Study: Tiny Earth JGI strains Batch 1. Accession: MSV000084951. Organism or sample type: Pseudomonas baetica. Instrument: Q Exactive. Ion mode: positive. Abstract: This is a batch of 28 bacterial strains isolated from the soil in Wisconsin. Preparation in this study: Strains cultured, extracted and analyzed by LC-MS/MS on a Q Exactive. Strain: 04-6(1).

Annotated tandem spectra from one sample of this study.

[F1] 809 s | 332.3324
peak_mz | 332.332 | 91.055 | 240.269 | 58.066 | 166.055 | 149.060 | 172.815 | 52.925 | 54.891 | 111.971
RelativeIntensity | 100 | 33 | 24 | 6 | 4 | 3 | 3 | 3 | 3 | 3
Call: Benzyl-dimethyl-tetradecylammonium, CCCCCCCCCCCCCC[N+](C)(C)Cc1ccccc1 or a close isomer (C23H42N, [M]+). (p = 0.93).
Ranked candidates for C23H42N [M]+: Benzyl-dimethyl-tetradecylammonium, CCCCCCCCCCCCCC[N+](C)(C)Cc1ccccc1 (0.93) | none of these (0.07)
Assigned peaks: 58.066 C3H8N+ | 91.055 C7H7+ | 240.269 C16H34N+ (C7H8 lost) | 332.332 C23H42N+ (precursor)

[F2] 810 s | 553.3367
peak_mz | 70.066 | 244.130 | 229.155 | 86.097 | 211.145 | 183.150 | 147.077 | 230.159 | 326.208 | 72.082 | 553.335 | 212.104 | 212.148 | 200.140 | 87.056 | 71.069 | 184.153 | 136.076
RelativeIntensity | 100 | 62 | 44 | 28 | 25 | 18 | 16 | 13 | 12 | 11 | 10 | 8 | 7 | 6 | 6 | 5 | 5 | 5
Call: C26H45N6O7+; most likely C26H44N6O7 as [M+H]+. No structure assigned. (p = 0.92).
Assigned peaks: 70.066 C4H8N+ | 72.082 C4H10N+ | 86.097 C5H12N+ | 87.056 C3H7N2O+ | 136.076 C8H10NO+ | 147.077 C5H11N2O3+ | 183.150 C10H19N2O+ | 200.140 C9H18N3O2+ | 211.145 C11H19N2O2+ | 212.104 C9H14N3O3+ | 229.155 C11H21N2O3+ | 244.130 C10H18N3O4+ | 326.208 C16H28N3O4+ | 553.335 C26H45N6O7+ (precursor)

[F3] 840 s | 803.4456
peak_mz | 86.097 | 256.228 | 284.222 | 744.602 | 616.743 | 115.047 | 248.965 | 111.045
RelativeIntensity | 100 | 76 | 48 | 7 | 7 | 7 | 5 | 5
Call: No annotation.

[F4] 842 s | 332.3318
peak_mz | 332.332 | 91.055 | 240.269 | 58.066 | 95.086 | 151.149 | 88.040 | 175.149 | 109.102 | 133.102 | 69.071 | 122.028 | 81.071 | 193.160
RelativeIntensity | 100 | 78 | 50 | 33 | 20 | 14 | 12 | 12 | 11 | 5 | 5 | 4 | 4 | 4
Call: Benzyl-dimethyl-tetradecylammonium, CCCCCCCCCCCCCC[N+](C)(C)Cc1ccccc1 or a close isomer (C23H42N, [M]+). (p = 0.91).
Ranked candidates for C23H42N [M]+: Benzyl-dimethyl-tetradecylammonium, CCCCCCCCCCCCCC[N+](C)(C)Cc1ccccc1 (0.91) | none of these (0.09)
Assigned peaks: 58.066 C3H8N+ | 69.071 C5H9+ | 81.071 C6H9+ | 91.055 C7H7+ | 95.086 C7H11+ | 109.102 C8H13+ | 133.102 C10H13+ | 151.149 C11H19+ | 175.149 C13H19+ | 240.269 C16H34N+ (C7H8 lost) | 332.332 C23H42N+ (precursor)

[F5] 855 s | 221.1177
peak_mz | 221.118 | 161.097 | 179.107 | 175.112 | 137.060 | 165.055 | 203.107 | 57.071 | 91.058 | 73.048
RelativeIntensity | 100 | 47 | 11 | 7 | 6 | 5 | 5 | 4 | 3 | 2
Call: The ion is C13H17O3+. (p = 1.00).
Assigned peaks: 57.071 C4H9+ | 137.060 C8H9O2+ (C5H8O lost) | 161.097 C11H13O+ (C2H4O2 lost) | 165.055 C9H9O3+ (C4H8 lost) | 175.112 C12H15O+ (CH2O2 lost) | 179.107 C11H15O2+ (C2H2O lost) | 203.107 C13H15O2+ (H2O lost) | 221.118 C13H17O3+ (precursor)

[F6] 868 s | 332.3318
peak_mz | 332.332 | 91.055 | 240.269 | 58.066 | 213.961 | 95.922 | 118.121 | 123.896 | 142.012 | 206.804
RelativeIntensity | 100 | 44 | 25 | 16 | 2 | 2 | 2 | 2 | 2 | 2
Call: Benzyl-dimethyl-tetradecylammonium, CCCCCCCCCCCCCC[N+](C)(C)Cc1ccccc1 or a close isomer (C23H42N, [M]+). Class: Benzene and substituted derivatives. (p = 0.95).
Ranked candidates for C23H42N [M]+: Benzyl-dimethyl-tetradecylammonium, CCCCCCCCCCCCCC[N+](C)(C)Cc1ccccc1 (0.95) | none of these (0.05)
Assigned peaks: 58.066 C3H8N+ | 91.055 C7H7+ | 240.269 C16H34N+ (C7H8 lost) | 332.332 C23H42N+ (precursor)

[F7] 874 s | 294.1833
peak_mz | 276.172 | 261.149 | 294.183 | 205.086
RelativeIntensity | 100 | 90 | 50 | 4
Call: Unknown.

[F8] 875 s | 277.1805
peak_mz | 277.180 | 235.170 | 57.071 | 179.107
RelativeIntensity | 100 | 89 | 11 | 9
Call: The ion is C17H25O3+. (p = 0.99).
Assigned peaks: 57.071 C4H9+ | 179.107 C11H15O2+ (C6H10O lost) | 235.170 C15H23O2+ (C2H2O lost) | 277.180 C17H25O3+ (precursor)

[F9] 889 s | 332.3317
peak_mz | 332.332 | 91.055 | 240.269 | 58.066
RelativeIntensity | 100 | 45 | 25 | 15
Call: Benzyl-dimethyl-tetradecylammonium, CCCCCCCCCCCCCC[N+](C)(C)Cc1ccccc1 or a close isomer (C23H42N, [M]+). Class: Benzene and substituted derivatives. (p = 0.96).
Ranked candidates for C23H42N [M]+: Benzyl-dimethyl-tetradecylammonium, CCCCCCCCCCCCCC[N+](C)(C)Cc1ccccc1 (0.96) | none of these (0.04)
Assigned peaks: 58.066 C3H8N+ | 91.055 C7H7+ | 240.269 C16H34N+ (C7H8 lost) | 332.332 C23H42N+ (precursor)

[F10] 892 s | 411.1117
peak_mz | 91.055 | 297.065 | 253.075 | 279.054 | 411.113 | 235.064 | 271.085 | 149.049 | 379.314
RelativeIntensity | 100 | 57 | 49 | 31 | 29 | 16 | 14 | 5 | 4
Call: No annotation.

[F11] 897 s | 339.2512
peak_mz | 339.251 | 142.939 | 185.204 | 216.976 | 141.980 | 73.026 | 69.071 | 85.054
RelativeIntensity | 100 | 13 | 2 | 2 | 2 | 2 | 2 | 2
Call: No confident match or formula.

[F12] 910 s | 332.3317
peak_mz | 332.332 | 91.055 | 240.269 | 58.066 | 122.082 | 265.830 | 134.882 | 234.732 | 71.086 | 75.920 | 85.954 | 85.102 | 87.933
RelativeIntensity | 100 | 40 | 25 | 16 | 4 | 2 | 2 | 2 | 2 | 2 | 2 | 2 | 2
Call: Benzyl-dimethyl-tetradecylammonium, CCCCCCCCCCCCCC[N+](C)(C)Cc1ccccc1 or a close isomer (C23H42N, [M]+). Class: Benzene and substituted derivatives. (p = 0.94).
Ranked candidates for C23H42N [M]+: Benzyl-dimethyl-tetradecylammonium, CCCCCCCCCCCCCC[N+](C)(C)Cc1ccccc1 (0.94) | none of these (0.06)
Assigned peaks: 58.066 C3H8N+ | 71.086 C5H11+ | 85.102 C6H13+ | 91.055 C7H7+ | 240.269 C16H34N+ (C7H8 lost) | 332.332 C23H42N+ (precursor)

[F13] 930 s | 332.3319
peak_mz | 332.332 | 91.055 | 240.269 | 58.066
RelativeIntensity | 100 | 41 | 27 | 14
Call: Benzyl-dimethyl-tetradecylammonium, CCCCCCCCCCCCCC[N+](C)(C)Cc1ccccc1 or a close isomer (C23H42N, [M]+). Class: Benzene and substituted derivatives. (p = 0.96).
Ranked candidates for C23H42N [M]+: Benzyl-dimethyl-tetradecylammonium, CCCCCCCCCCCCCC[N+](C)(C)Cc1ccccc1 (0.96) | none of these (0.04)
Assigned peaks: 58.066 C3H8N+ | 91.055 C7H7+ | 240.269 C16H34N+ (C7H8 lost) | 332.332 C23H42N+ (precursor)

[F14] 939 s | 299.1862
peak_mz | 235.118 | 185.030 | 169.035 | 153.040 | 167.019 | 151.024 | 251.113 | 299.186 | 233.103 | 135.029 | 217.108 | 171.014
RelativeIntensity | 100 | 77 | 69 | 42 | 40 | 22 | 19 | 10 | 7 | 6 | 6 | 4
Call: Not annotated.

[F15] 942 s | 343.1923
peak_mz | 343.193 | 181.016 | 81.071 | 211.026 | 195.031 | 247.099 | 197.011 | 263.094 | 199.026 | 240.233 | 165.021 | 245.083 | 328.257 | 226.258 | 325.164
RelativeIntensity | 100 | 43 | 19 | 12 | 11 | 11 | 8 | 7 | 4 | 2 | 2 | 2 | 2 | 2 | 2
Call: Unassigned.

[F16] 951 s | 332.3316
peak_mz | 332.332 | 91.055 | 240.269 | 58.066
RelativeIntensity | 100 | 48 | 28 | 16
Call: Benzyl-dimethyl-tetradecylammonium, CCCCCCCCCCCCCC[N+](C)(C)Cc1ccccc1 or a close isomer (C23H42N, [M]+). Class: Benzene and substituted derivatives. (p = 0.97).
Ranked candidates for C23H42N [M]+: Benzyl-dimethyl-tetradecylammonium, CCCCCCCCCCCCCC[N+](C)(C)Cc1ccccc1 (0.97) | none of these (0.03)
Assigned peaks: 58.066 C3H8N+ | 91.055 C7H7+ | 240.269 C16H34N+ (C7H8 lost) | 332.332 C23H42N+ (precursor)

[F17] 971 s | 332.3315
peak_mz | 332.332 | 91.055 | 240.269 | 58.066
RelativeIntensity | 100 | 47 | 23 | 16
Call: Benzyl-dimethyl-tetradecylammonium, CCCCCCCCCCCCCC[N+](C)(C)Cc1ccccc1 or a close isomer (C23H42N, [M]+). Class: Benzene and substituted derivatives. (p = 0.97).
Ranked candidates for C23H42N [M]+: Benzyl-dimethyl-tetradecylammonium, CCCCCCCCCCCCCC[N+](C)(C)Cc1ccccc1 (0.97) | none of these (0.03)
Assigned peaks: 58.066 C3H8N+ | 91.055 C7H7+ | 240.269 C16H34N+ (C7H8 lost) | 332.332 C23H42N+ (precursor)

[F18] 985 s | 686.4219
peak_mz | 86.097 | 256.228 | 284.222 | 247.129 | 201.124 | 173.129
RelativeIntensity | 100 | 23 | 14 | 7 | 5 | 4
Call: No confident match or formula.

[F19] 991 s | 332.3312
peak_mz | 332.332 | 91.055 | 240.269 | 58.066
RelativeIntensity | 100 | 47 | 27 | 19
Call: Benzyl-dimethyl-tetradecylammonium, CCCCCCCCCCCCCC[N+](C)(C)Cc1ccccc1 or a close isomer (C23H42N, [M]+). Class: Benzene and substituted derivatives. (p = 0.96).
Ranked candidates for C23H42N [M]+: Benzyl-dimethyl-tetradecylammonium, CCCCCCCCCCCCCC[N+](C)(C)Cc1ccccc1 (0.96) | none of these (0.04)
Assigned peaks: 58.066 C3H8N+ | 91.055 C7H7+ | 240.269 C16H34N+ (C7H8 lost) | 332.332 C23H42N+ (precursor)

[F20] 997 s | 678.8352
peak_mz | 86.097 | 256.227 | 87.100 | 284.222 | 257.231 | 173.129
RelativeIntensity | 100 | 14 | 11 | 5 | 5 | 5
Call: Unknown.

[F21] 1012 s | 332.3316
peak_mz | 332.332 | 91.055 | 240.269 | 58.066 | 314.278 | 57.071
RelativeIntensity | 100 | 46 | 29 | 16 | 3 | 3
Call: Benzyl-dimethyl-tetradecylammonium, CCCCCCCCCCCCCC[N+](C)(C)Cc1ccccc1 or a close isomer (C23H42N, [M]+). Class: Benzene and substituted derivatives. (p = 0.95).
Ranked candidates for C23H42N [M]+: Benzyl-dimethyl-tetradecylammonium, CCCCCCCCCCCCCC[N+](C)(C)Cc1ccccc1 (0.95) | none of these (0.05)
Assigned peaks: 57.071 C4H9+ | 58.066 C3H8N+ | 91.055 C7H7+ | 240.269 C16H34N+ (C7H8 lost) | 332.332 C23H42N+ (precursor)

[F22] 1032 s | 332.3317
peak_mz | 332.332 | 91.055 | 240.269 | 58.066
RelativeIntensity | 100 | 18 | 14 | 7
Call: Benzyl-dimethyl-tetradecylammonium, CCCCCCCCCCCCCC[N+](C)(C)Cc1ccccc1 or a close isomer (C23H42N, [M]+). Class: Benzene and substituted derivatives. (p = 0.97).
Ranked candidates for C23H42N [M]+: Benzyl-dimethyl-tetradecylammonium, CCCCCCCCCCCCCC[N+](C)(C)Cc1ccccc1 (0.97) | none of these (0.03)
Assigned peaks: 58.066 C3H8N+ | 91.055 C7H7+ | 240.269 C16H34N+ (C7H8 lost) | 332.332 C23H42N+ (precursor)

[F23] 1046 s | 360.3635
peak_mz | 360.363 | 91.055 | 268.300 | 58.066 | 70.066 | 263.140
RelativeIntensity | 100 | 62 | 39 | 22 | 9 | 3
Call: Cetalkonium, CCCCCCCCCCCCCCCC[N+](C)(C)Cc1ccccc1 or a close isomer (C25H46N, [M]+). Class: Benzene and substituted derivatives. (p = 0.96).
Ranked candidates for C25H46N [M]+: Cetalkonium, CCCCCCCCCCCCCCCC[N+](C)(C)Cc1ccccc1 (0.96) | none of these (0.04)
Assigned peaks: 58.066 C3H8N+ | 70.066 C4H8N+ | 91.055 C7H7+ | 268.300 C18H38N+ (C7H8 lost) | 360.363 C25H46N+ (precursor)

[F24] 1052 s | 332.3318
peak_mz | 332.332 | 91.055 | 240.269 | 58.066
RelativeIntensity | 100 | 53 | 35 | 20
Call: Benzyl-dimethyl-tetradecylammonium, CCCCCCCCCCCCCC[N+](C)(C)Cc1ccccc1 or a close isomer (C23H42N, [M]+). Class: Benzene and substituted derivatives. (p = 0.96).
Ranked candidates for C23H42N [M]+: Benzyl-dimethyl-tetradecylammonium, CCCCCCCCCCCCCC[N+](C)(C)Cc1ccccc1 (0.96) | none of these (0.04)
Assigned peaks: 58.066 C3H8N+ | 91.055 C7H7+ | 240.269 C16H34N+ (C7H8 lost) | 332.332 C23H42N+ (precursor)

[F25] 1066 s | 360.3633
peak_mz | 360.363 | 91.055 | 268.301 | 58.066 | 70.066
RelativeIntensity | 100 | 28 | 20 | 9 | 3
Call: Cetalkonium, CCCCCCCCCCCCCCCC[N+](C)(C)Cc1ccccc1 or a close isomer (C25H46N, [M]+). Class: Benzene and substituted derivatives. (p = 0.96).
Ranked candidates for C25H46N [M]+: Cetalkonium, CCCCCCCCCCCCCCCC[N+](C)(C)Cc1ccccc1 (0.96) | none of these (0.04)
Assigned peaks: 58.066 C3H8N+ | 70.066 C4H8N+ | 91.055 C7H7+ | 268.301 C18H38N+ (C7H8 lost) | 360.363 C25H46N+ (precursor)

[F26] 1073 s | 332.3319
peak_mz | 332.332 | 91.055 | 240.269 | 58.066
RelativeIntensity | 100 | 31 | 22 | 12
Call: Benzyl-dimethyl-tetradecylammonium, CCCCCCCCCCCCCC[N+](C)(C)Cc1ccccc1 or a close isomer (C23H42N, [M]+). Class: Benzene and substituted derivatives. (p = 0.97).
Ranked candidates for C23H42N [M]+: Benzyl-dimethyl-tetradecylammonium, CCCCCCCCCCCCCC[N+](C)(C)Cc1ccccc1 (0.97) | none of these (0.03)
Assigned peaks: 58.066 C3H8N+ | 91.055 C7H7+ | 240.269 C16H34N+ (C7H8 lost) | 332.332 C23H42N+ (precursor)

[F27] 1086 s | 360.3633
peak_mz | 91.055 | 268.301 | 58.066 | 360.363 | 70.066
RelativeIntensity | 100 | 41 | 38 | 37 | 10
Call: Cetalkonium, CCCCCCCCCCCCCCCC[N+](C)(C)Cc1ccccc1 or a close isomer (C25H46N, [M]+). Class: Benzene and substituted derivatives. (p = 0.97).
Ranked candidates for C25H46N [M]+: Cetalkonium, CCCCCCCCCCCCCCCC[N+](C)(C)Cc1ccccc1 (0.97) | none of these (0.03)
Assigned peaks: 58.066 C3H8N+ | 70.066 C4H8N+ | 91.055 C7H7+ | 268.301 C18H38N+ (C7H8 lost) | 360.363 C25H46N+ (precursor)

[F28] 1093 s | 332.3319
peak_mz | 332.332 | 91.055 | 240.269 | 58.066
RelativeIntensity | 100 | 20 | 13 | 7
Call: Benzyl-dimethyl-tetradecylammonium, CCCCCCCCCCCCCC[N+](C)(C)Cc1ccccc1 or a close isomer (C23H42N, [M]+). Class: Benzene and substituted derivatives. (p = 0.97).
Ranked candidates for C23H42N [M]+: Benzyl-dimethyl-tetradecylammonium, CCCCCCCCCCCCCC[N+](C)(C)Cc1ccccc1 (0.97) | none of these (0.03)
Assigned peaks: 58.066 C3H8N+ | 91.055 C7H7+ | 240.269 C16H34N+ (C7H8 lost) | 332.332 C23H42N+ (precursor)

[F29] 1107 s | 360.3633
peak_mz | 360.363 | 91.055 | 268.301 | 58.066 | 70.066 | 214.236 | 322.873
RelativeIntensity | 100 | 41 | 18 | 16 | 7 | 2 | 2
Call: Cetalkonium, CCCCCCCCCCCCCCCC[N+](C)(C)Cc1ccccc1 or a close isomer (C25H46N, [M]+). Class: Benzene and substituted derivatives. (p = 0.96).
Ranked candidates for C25H46N [M]+: Cetalkonium, CCCCCCCCCCCCCCCC[N+](C)(C)Cc1ccccc1 (0.96) | none of these (0.04)
Assigned peaks: 58.066 C3H8N+ | 70.066 C4H8N+ | 91.055 C7H7+ | 268.301 C18H38N+ (C7H8 lost) | 360.363 C25H46N+ (precursor)
